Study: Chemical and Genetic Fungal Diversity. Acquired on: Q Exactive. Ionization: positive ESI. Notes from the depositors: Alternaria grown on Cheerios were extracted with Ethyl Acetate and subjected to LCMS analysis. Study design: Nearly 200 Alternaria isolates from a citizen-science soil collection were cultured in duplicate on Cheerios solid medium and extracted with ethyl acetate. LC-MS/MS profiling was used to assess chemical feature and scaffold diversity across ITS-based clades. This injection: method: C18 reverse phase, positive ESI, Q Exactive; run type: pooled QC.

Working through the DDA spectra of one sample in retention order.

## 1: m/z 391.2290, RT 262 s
177.088 999 C7H9N6+
178.092 36
193.071 15
207.098 818 C8H11N6O+
208.102 40
253.140 41
283.151 346
284.153 30
301.161 15 C11H21N6O4+
329.192 15 C13H25N6O4+
Putatively Hexa(methoxymethyl)melamine (C15H30N6O6, [M+H]+): COCN(COC)c1nc(N(COC)COC)nc(N(COC)COC)n1

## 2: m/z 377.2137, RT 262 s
163.072 408 C6H7N6+
177.088 977 C7H9N6+
178.092 43
207.098 999 C8H11N6O+
208.102 55
239.125 140
253.140 54
269.135 175
283.151 306 C11H19N6O3+
284.153 27
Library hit: C(OC)N(COC)c1nc(N(CO)COC)nc(N(COC)COC)n1; C14H28N6O6; [M+H]+.

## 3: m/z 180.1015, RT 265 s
95.049 57 C6H7O+
107.049 15
121.065 21
131.049 25
134.096 999 C9H12N+
135.100 62
139.039 67
153.091 16
163.075 23
180.101 207 C10H14NO2+ (precursor)
Composition C10H14NO2+; not identified further. Class: Carboxylic acids and derivatives. May be an in-source fragment.

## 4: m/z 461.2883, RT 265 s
85.065 270 C5H9O+
113.059 201 C6H9O2+
123.080 154 C8H11O+
283.169 307 C19H23O2+
301.179 168 C19H25O3+
407.257 501 C27H35O3+
425.267 999 C27H37O4+
426.271 164
443.278 502 C27H39O5+
461.290 860 C27H41O6+ (precursor)
Composition C27H41O6+; not identified further.

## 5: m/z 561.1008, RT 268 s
191.070 246 C11H11O3+
248.091 257
273.039 409 C14H9O6+
285.039 431 C15H9O6+
325.034 402 C17H9O7+
469.091 378 C27H17O8+
497.085 366 C28H17O9+
515.096 843 C28H19O10+
542.311 348
561.101 999 C29H21O12+ (precursor)
Ion C29H21O12+, likely [M+H]+ of C29H20O12; structure open.
Structure candidates for C29H20O12 [M+H]+, most likely first: 0.11 Alternarlactone B, COc1cc(O)c2c(c1)C1=CC(=O)C3(O)Oc4c(O)cc5oc(=O)c6c(O)cc(OC)cc6c5c4C3C1(C)OC2=O; 0.05 Verrulactone E, COc1cc(O)c2c(c1)C1=CC(=O)C3(O)c4c(OC)cc(O)c5c(=O)oc6cc(O)c(O)c(c6c45)C3C1(C)OC2=O; 0.84 none of these

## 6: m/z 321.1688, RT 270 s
121.101 365 C9H13+
123.044 542 C7H7O2+
145.101 284 C11H13+
163.111 999 C11H15O+
181.122 594 C11H17O2+
257.153 302 C17H21O2+
267.137 493 C18H19O2+
285.148 642 C18H21O3+
303.158 726 C18H23O4+
321.168 896 C18H25O5+ (precursor)
Ion C18H25O5+, likely [M+H]+ of C18H24O5; structure open.
Structure candidates for C18H24O5 [M+H]+, most likely first: 0.04 CC12CCC3C(CCC4(O)C(O)C(=O)C=CC34O)C1CCC2=O; 0.03 Tricycloalternarene L, CC(CCC(=O)O)C1=CCC2(C)OC3=C(CC12)C(=O)CCC3O; 0.03 Tricycloalternarene a, CC(CCC(=O)O)C1=CCC2(C)OC3=C(CC12)C(=O)C(O)CC3; 0.90 none of these

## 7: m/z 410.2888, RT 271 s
109.101 163 C8H13+
121.101 166 C9H13+
123.044 171 C7H7O2+
141.054 180 C7H9O3+
189.163 413 C14H21+
221.117 162 C13H17O3+
311.200 212 C21H27O2+
329.210 930 C21H29O3+
347.221 999 C21H31O4+
365.231 222 C21H33O5+
Ion C23H40NO5+, likely [M+NH4]+ of C23H36O5; structure open. Class: Prenol lipids.

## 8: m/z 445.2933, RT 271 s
85.065 252 C5H9O+
285.184 209 C19H25O2+
303.195 168 C19H27O3+
305.172 254
391.262 206 C27H35O2+
409.272 999 C27H37O3+
410.276 173
427.058 268
427.283 668 C27H39O4+
445.292 626 C27H41O5+ (precursor)
Composition C27H41O5+; not identified further.

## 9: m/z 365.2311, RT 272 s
109.101 232 C8H13+
119.085 216 C9H11+
121.101 295 C9H13+
123.044 354 C7H7O2+
141.054 315 C7H9O3+
147.116 262 C11H15+
189.163 589 C14H21+
311.200 282 C21H27O2+
329.210 999 C21H29O3+
347.221 564 C21H31O4+
Composition C21H33O5+; not identified further.

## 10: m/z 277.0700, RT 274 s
175.075 68 C11H11O2+
177.091 76 C11H13O2+
203.070 366 C12H11O3+
205.085 77 C12H13O3+
231.065 877 C13H11O4+
232.068 79
233.080 68 C13H13O4+
259.060 999 C14H11O5+
260.063 86
277.070 85 C14H13O6+ (precursor)
Ion C14H13O6+, likely [M+H]+ of C14H12O6; structure open.

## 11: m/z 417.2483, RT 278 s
58.065 268 C3H8N+
115.086 175 C5H11N2O+
134.096 999 C9H12N+
143.081 557 C6H11N2O2+
219.112 146 C12H15N2O2+
238.154 210 C12H20N3O2+
256.165 73 C12H22N3O3+
304.165 335 C16H22N3O3+
329.185 63 C19H25N2O3+
417.248 127 C22H33N4O4+ (precursor)
Ion C22H33N4O4+, likely [M+H]+ of C22H32N4O4; structure open. Class: Carboxylic acids and derivatives.
Structure candidates for C22H32N4O4 [M+H]+, most likely first: 0.14 CC(C)CC1N=C(O)C(C)N(C)C(=O)CN=C(O)C(Cc2ccccc2)N(C)C1=O; 0.03 CC(C)CC1NC(=O)C(Cc2ccccc2)N(C)C(=O)CNC(=O)C(C)N(C)C1=O (in silico); 0.83 none of these

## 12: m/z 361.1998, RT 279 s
95.049 478 C6H7O+
95.085 355 C7H11+
123.044 978 C7H7O2+
147.116 320 C11H15+
203.143 510 C14H19O+
297.184 483 C20H25O2+
315.194 445 C20H27O3+
325.179 690 C21H25O3+
343.189 999 C21H27O4+
361.199 369 C21H29O5+ (precursor)
Composition C21H29O5+; not identified further. Class: Prenol lipids.

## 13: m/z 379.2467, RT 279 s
95.049 616 C6H7O+
109.101 458 C8H13+
119.085 420 C9H11+
121.101 616 C9H13+
123.044 926 C7H7O2+
155.070 526 C8H11O3+
187.148 398 C14H19+
189.163 999 C14H21+
343.225 945 C22H31O3+
361.237 705 C22H33O4+
Composition C22H35O5+; not identified further. Class: Prenol lipids.

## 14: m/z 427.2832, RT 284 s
85.065 570 C5H9O+
113.059 328 C6H9O2+
143.085 222 C11H11+
209.132 167 C16H17+
249.163 338 C19H21+
267.174 999 C19H23O+
297.220 189 C21H29O+
391.262 268 C27H35O2+
409.272 727 C27H37O3+
427.282 631 C27H39O4+ (precursor)
Composition C27H39O4+; not identified further. Class: Steroids and steroid derivatives.

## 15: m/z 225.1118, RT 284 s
67.054 11
95.049 69 C6H7O+
123.044 999 C7H7O2+
124.047 40
141.054 119 C7H9O3+
142.058 15
165.091 36
183.101 125 C10H15O3+
184.096 24
184.105 16
Ion C12H17O4+, likely [M+H]+ of C12H16O4; structure open.

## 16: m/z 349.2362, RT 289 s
81.070 570 C6H9+
95.085 352 C7H11+
109.101 406 C8H13+
123.044 476 C7H7O2+
141.054 356 C7H9O3+
209.189 356 C14H25O+
221.116 526 C13H17O3+
313.215 324 C21H29O2+
331.226 382 C21H31O3+
349.236 999 C21H33O4+ (precursor)
Composition C21H33O4+; not identified further. Class: Prenol lipids.

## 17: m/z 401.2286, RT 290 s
107.085 9
119.085 7
121.101 8
147.117 7
177.052 53 C8H10NaO3+
247.166 694 C14H24NaO2+
248.170 61
365.248 8
383.258 13
401.229 999 C22H34NaO5+ (precursor)
Ion C22H34NaO5+, likely [M+Na]+ of C22H34O5; structure open. Class: Prenol lipids.
Structure candidates for C22H34O5 [M+Na]+, most likely first: 0.09 Tricycloalternarene 7b, COC1CCC2=C(CC3C(C(C)CCC(O)C(C)(C)O)=CCC3(C)O2)C1=O; 0.07 Tricycloalternarene 7a, COC1CCC(=O)C2=C1OC1(C)CC=C(C(C)CCC(O)C(C)(C)O)C1C2; 0.84 none of these

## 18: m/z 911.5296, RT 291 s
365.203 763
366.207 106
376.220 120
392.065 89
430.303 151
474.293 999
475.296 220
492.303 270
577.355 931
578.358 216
No confident match or formula.

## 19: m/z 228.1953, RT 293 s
67.054 280 C5H7+
69.070 219 C5H9+
81.070 419 C6H9+
83.085 451 C6H11+
95.085 999 C7H11+
97.101 315 C7H13+
109.101 676 C8H13+
133.101 212 C10H13+
175.148 720 C13H19+
193.158 338 C13H21O+
Composition C13H26NO2+; not identified further. Class: Fatty Acyls.

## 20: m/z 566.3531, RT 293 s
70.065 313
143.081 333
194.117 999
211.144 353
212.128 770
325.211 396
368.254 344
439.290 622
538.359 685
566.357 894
Unknown.

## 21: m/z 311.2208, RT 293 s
67.054 242 C5H7+
71.085 431 C5H11+
81.070 246 C6H9+
95.085 287 C7H11+
99.080 454 C6H11O+
109.101 286 C8H13+
139.111 341 C9H15O+
151.111 283 C10H15O+
275.200 420 C18H27O2+
293.211 999 C18H29O3+
Composition C18H31O4+; not identified further.

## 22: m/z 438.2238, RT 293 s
81.071 18
95.087 17
107.085 17 C8H11+
121.101 18 C9H13+
210.037 79 C7H9NNaO5+
394.198 200 C22H29NNaO4+
395.201 26
419.201 22
420.206 16
438.224 999 C24H33NNaO5+ (precursor)
Ion C24H33NNaO5+, likely [M+Na]+ of C24H33NO5; structure open.

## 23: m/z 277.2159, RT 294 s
81.070 95 C6H9+
93.070 81 C7H9+
95.085 95 C7H11+
105.070 73 C8H9+
107.085 82 C8H11+
111.044 999 C6H7O2+
121.065 77 C8H9O+
121.101 67 C9H13+
147.116 159 C11H15+
277.218 195 C18H29O2+ (precursor)
Composition C18H29O2+; not identified further. May be an in-source fragment.

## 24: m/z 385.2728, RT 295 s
95.085 258 C7H11+
107.085 243 C8H11+
109.101 171 C8H13+
121.101 183 C9H13+
135.117 210 C10H15+
147.116 177 C11H15+
231.137 211 C15H19O2+
349.251 249 C25H33O+
367.262 666 C25H35O2+
385.273 999 C25H37O3+ (precursor)
Composition C25H37O3+; not identified further.

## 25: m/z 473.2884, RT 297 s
71.049 240 C4H7O+
81.070 234 C6H9+
95.085 200 C7H11+
107.085 184 C8H11+
109.101 174 C8H13+
123.117 224 C9H15+
127.111 197 C8H15O+
205.086 999 C12H13O3+
219.101 314 C13H15O3+
473.289 185 C28H41O6+ (precursor)
Tentative composition C28H41O6+.

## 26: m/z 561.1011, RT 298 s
203.070 172 C12H11O3+
341.028 329 C17H9O8+
482.061 319 C27H14O9+•
497.086 999 C28H17O9+
498.089 161
501.080 203 C27H17O10+
515.096 272 C28H19O10+
525.081 557 C29H17O10+
543.090 319 C29H19O11+
561.100 188 C29H21O12+ (precursor)
Ion C29H21O12+, likely [M+H]+ of C29H20O12; structure open.

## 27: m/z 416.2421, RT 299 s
58.065 346 C3H8N+
84.044 426 C4H6NO+
152.034 712 C7H6NO3+
173.132 466 C13H17+
188.055 999 C7H10NO5+
210.112 508 C11H16NO3+
229.195 575 C17H25+
370.237 481 C23H32NO3+
398.231 676 C24H32NO4+
416.244 423 C24H34NO5+ (precursor)
Ion C24H34NO5+, likely [M+H]+ of C24H33NO5; structure open.

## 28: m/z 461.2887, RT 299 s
85.065 457 C5H9O+
113.059 365 C6H9O2+
283.169 266 C19H23O2+
311.200 176 C21H27O2+
389.246 197 C27H33O2+
407.257 613 C27H35O3+
425.267 999 C27H37O4+
426.271 191
443.277 752 C27H39O5+
461.290 813 C27H41O6+ (precursor)
Composition C27H41O6+; not identified further.

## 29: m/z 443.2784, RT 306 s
85.065 126 C5H9O+
113.059 113 C6H9O2+
121.065 137 C8H9O+
173.096 159 C12H13O+
179.106 113 C11H15O2+
217.158 187 C15H21O+
265.158 196 C19H21O+
407.256 211 C27H35O3+
425.267 273 C27H37O4+
443.278 999 C27H39O5+ (precursor)
Composition C27H39O5+; not identified further.

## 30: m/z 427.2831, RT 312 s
85.065 591 C5H9O+
113.059 389 C6H9O2+
143.085 216 C11H11+
229.158 309 C16H21O+
249.163 281 C19H21+
267.174 999 C19H23O+
297.220 318 C21H29O+
391.262 395 C27H35O2+
409.272 891 C27H37O3+
427.283 802 C27H39O4+ (precursor)
Composition C27H39O4+; not identified further. Class: Steroids and steroid derivatives.

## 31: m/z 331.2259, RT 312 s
95.049 404 C6H7O+
109.101 705 C8H13+
123.044 368 C7H7O2+
135.116 381 C10H15+
141.054 412 C7H9O3+
189.163 293 C14H21+
191.179 505 C14H23+
295.204 432 C21H27O+
313.215 880 C21H29O2+
331.226 999 C21H31O3+ (precursor)
Composition C21H31O3+; not identified further. Class: Prenol lipids.

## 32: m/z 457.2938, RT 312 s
71.049 733 C4H7O+
73.065 630 C4H9O+
81.070 805 C6H9+
95.085 842 C7H11+
189.091 654 C12H13O2+
273.075 618 C15H13O5+
288.159 600
421.226 681
439.283 747 C28H39O4+
457.292 999 C28H41O5+ (precursor)
Tentative composition C28H41O5+.

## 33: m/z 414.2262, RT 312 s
105.070 510 C8H9+
161.132 615 C12H17+
162.054 450 C9H8NO2+
164.070 582 C9H10NO2+
190.086 622 C11H12NO2+
208.096 565 C11H14NO3+
282.184 884 C19H24NO+
296.200 279 C20H26NO+
324.195 999 C21H26NO2+
352.189 289 C22H26NO3+
Composition C24H32NO5+; not identified further.

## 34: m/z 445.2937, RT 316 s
85.065 268 C5H9O+
113.059 256 C6H9O2+
267.174 392 C19H23O+
297.220 270 C21H29O+
390.070 334
391.262 258 C27H35O2+
409.272 999 C27H37O3+
410.275 201
427.283 633 C27H39O4+
445.293 802 C27H41O5+ (precursor)
Composition C27H41O5+; not identified further.

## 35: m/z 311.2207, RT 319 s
81.070 451 C6H9+
83.085 327 C6H11+
93.070 314 C7H9+
95.085 999 C7H11+
107.085 322 C8H11+
113.096 463 C7H13O+
121.101 396 C9H13+
144.080 450
275.200 727 C18H27O2+
293.213 477
Composition C18H31O4+; not identified further. Class: Fatty Acyls.

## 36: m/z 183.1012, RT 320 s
95.049 32 C6H7O+
111.044 93 C6H7O2+
123.044 181 C7H7O2+
125.059 120 C7H9O2+
139.075 156 C8H11O2+
141.054 528 C7H9O3+
165.091 163 C10H13O2+
166.085 40
167.070 90 C9H11O3+
183.101 999 C10H15O3+ (precursor)
Ion C10H15O3+, likely [M+H]+ of C10H14O3; structure open.

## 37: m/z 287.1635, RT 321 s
93.070 73 C7H9+
133.101 101 C10H13+
139.039 127 C7H7O3+
165.054 999 C9H9O3+
191.070 70 C11H11O3+
205.086 83 C12H13O3+
209.132 63 C16H17+
231.101 136 C14H15O3+
232.109 155 C14H16O3+•
287.164 599 C18H23O3+ (precursor)
Composition C18H23O3+; not identified further.

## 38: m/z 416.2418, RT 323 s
74.060 357 C3H8NO+
102.055 485 C4H8NO2+
120.065 764 C4H10NO3+
135.044 488 C8H7O2+
188.055 517 C7H10NO5+
213.163 381 C16H21+
229.195 280 C17H25+
251.179 343 C19H23+
271.205 999 C19H27O+
398.231 400 C24H32NO4+
Composition C24H34NO5+; not identified further.
